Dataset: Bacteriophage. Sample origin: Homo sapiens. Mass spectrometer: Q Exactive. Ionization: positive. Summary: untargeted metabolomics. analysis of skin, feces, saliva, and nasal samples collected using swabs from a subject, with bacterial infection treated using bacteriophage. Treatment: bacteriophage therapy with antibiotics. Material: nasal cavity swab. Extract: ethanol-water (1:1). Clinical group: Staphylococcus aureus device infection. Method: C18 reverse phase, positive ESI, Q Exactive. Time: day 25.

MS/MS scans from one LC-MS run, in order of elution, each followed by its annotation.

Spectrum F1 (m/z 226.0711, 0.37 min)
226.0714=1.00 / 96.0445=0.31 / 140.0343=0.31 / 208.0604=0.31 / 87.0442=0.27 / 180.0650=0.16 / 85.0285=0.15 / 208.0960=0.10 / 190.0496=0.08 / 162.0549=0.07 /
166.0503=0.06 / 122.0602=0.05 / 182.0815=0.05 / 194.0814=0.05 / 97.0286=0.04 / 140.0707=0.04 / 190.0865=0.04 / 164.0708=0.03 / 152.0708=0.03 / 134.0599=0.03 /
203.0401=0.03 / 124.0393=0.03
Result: The ion is C10H12NO5+.
Peaks: 85.0285 C4H5O2+; 87.0442 C4H7O2+; 96.0445 C5H6NO+; 97.0286 C5H5O2+; 122.0602 C7H8NO+; 124.0393 C6H6NO2+; 134.0599 C8H8NO+; 140.0343 C6H6NO3+; 140.0707 C7H10NO2+; 152.0708 C8H10NO2+; 162.0549 C9H8NO2+; 164.0708 C9H10NO2+; 166.0503 C8H8NO3+; 180.0650 C9H10NO3+; 182.0815 C9H12NO3+; 190.0496 C10H8NO3+; 208.0604 C10H10NO4+; 226.0714 C10H12NO5+ precursor

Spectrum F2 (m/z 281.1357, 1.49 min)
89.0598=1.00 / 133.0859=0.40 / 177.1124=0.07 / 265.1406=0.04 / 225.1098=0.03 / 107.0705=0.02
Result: The ion is C13H22NaO5+. Another ion of the same compound would help confirm this.
Peaks: 89.0598 C4H9O2+; 133.0859 C6H13O3+; 177.1124 C8H17O4+

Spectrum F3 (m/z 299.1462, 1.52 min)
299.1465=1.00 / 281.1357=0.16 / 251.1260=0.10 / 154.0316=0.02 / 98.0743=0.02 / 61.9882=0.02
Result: The ion is C13H24NaO6+.
Peaks: 251.1260 C12H20NaO4+; 281.1357 C13H22NaO5+; 299.1465 C13H24NaO6+ precursor

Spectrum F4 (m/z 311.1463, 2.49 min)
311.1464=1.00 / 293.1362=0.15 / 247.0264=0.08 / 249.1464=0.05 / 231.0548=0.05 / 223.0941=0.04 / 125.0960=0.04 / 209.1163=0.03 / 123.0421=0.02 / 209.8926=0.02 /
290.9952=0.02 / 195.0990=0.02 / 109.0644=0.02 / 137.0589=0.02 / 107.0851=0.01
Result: Likely formula C14H24O6 ([M+Na]+, ion C14H24NaO6+).
Peaks: 107.0851 C8H11+; 109.0644 C7H9O+; 123.0421 C5H8NaO2+; 125.0960 C8H13O+; 137.0589 C8H9O2+; 195.0990 C9H16NaO3+; 209.1163 C12H17O3+; 223.0941 C10H16NaO4+; 249.1464 C13H22NaO3+; 293.1362 C14H22NaO5+; 311.1464 C14H24NaO6+ precursor
Candidates for C14H24O6 [M+Na]+, with the chance of each: 0.19 CC(=O)C1(C)OC(C)(C(O)C(C)C(=O)O)CC(C)C1O; 0.07 3,10-dihydroxy-4,9-dimethyldodec-6-enedioic acid, CC(CC=CCC(C)C(O)CC(=O)O)C(O)CC(=O)O; 0.03 CCC(C(=O)O)C(O)CC=CCC(O)C(CC)C(=O)O (in silico); 0.71 none of these

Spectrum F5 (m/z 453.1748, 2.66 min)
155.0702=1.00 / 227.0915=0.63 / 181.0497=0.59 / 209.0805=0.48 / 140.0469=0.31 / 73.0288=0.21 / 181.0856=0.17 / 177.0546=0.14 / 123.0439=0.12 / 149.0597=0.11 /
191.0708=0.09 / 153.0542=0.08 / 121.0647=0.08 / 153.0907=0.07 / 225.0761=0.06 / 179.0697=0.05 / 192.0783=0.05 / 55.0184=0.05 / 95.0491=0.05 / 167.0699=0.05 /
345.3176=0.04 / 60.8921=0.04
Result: The ion is C22H29O10+. Class: Organooxygen compounds.
Peaks: 55.0184 C3H3O+; 73.0288 C3H5O2+; 95.0491 C6H7O+; 121.0647 C8H9O+; 123.0439 C7H7O2+; 140.0469 C7H8O3+•; 149.0597 C9H9O2+; 153.0542 C8H9O3+; 153.0907 C9H13O2+; 155.0702 C8H11O3+; 167.0699 C9H11O3+; 177.0546 C10H9O3+; 179.0697 C10H11O3+; 181.0497 C9H9O4+; 181.0856 C10H13O3+; 191.0708 C11H11O3+; 209.0805 C11H13O4+; 225.0761 C11H13O5+; 227.0915 C11H15O5+

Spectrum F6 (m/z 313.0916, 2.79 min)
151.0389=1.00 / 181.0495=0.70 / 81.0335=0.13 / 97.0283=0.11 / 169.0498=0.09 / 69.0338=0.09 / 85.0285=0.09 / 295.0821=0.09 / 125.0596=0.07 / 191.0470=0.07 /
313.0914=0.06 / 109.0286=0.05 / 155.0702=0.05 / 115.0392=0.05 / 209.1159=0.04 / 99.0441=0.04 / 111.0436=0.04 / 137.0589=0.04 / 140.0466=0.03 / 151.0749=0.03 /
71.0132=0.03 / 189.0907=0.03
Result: The ion is C14H17O8+.
Peaks: 69.0338 C4H5O+; 81.0335 C5H5O+; 85.0285 C4H5O2+; 97.0283 C5H5O2+; 109.0286 C6H5O2+; 115.0392 C5H7O3+; 125.0596 C7H9O2+; 151.0389 C8H7O3+; 155.0702 C8H11O3+; 169.0498 C8H9O4+; 181.0495 C9H9O4+; 295.0821 C14H15O7+; 313.0914 C14H17O8+ precursor

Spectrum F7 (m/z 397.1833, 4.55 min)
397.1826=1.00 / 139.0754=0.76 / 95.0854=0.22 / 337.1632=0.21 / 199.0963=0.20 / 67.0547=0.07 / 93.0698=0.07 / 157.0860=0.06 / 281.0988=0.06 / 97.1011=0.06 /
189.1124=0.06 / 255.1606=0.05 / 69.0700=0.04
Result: Likely formula C18H30O8 ([M+Na]+, ion C18H30NaO8+).
Peaks: 67.0547 C5H7+; 69.0700 C5H9+; 93.0698 C7H9+; 95.0854 C7H11+; 97.1011 C7H13+; 139.0754 C8H11O2+; 157.0860 C8H13O3+; 189.1124 C9H17O4+; 199.0963 C10H15O4+; 281.0988 C12H18NaO6+; 337.1632 C16H26NaO6+; 397.1826 C18H30NaO8+ precursor

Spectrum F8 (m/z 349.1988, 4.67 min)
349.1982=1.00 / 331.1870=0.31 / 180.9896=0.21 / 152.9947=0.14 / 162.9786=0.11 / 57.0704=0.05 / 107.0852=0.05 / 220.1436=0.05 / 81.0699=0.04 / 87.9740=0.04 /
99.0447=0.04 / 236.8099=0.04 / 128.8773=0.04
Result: Likely formula C18H30O5 ([M+Na]+, ion C18H30NaO5+).
Peaks: 57.0704 C4H9+; 81.0699 C6H9+; 99.0447 C5H7O2+; 107.0852 C8H11+; 331.1870 C18H28NaO4+; 349.1982 C18H30NaO5+ precursor

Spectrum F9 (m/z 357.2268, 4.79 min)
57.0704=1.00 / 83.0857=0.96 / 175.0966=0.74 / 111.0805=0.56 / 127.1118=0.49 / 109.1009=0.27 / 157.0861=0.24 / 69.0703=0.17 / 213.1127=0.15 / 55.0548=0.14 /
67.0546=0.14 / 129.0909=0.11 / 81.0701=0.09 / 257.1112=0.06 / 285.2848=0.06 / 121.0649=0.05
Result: Ion formula probably C19H33O6+.
Peaks: 55.0548 C4H7+; 57.0704 C4H9+; 67.0546 C5H7+; 69.0703 C5H9+; 81.0701 C6H9+; 83.0857 C6H11+; 109.1009 C8H13+; 111.0805 C7H11O+; 121.0649 C8H9O+; 127.1118 C8H15O+; 129.0909 C7H13O2+; 157.0861 C8H13O3+; 175.0966 C8H15O4+; 213.1127 C11H17O4+

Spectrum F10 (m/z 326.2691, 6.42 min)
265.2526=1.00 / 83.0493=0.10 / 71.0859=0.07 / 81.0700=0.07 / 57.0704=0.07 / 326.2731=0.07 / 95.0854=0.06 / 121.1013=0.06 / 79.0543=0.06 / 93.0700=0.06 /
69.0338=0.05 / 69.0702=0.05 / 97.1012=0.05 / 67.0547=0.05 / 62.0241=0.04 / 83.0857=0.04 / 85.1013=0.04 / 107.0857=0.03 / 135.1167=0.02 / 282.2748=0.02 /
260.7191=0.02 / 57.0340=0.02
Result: The ion is C19H36NO3+.
Peaks: 57.0704 C4H9+; 62.0241 CH4NO2+; 67.0547 C5H7+; 69.0338 C4H5O+; 69.0702 C5H9+; 71.0859 C5H11+; 79.0543 C6H7+; 81.0700 C6H9+; 83.0493 C5H7O+; 83.0857 C6H11+; 93.0700 C7H9+; 95.0854 C7H11+; 97.1012 C7H13+; 121.1013 C9H13+; 265.2526 C18H33O+

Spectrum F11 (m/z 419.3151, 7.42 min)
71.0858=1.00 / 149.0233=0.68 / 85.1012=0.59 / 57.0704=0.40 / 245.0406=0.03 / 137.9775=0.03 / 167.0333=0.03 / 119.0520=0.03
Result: Formula only (level 4): C26H42O4, [M+H]+.
Peaks: 57.0704 C4H9+; 71.0858 C5H11+; 85.1012 C6H13+; 149.0233 C8H5O3+
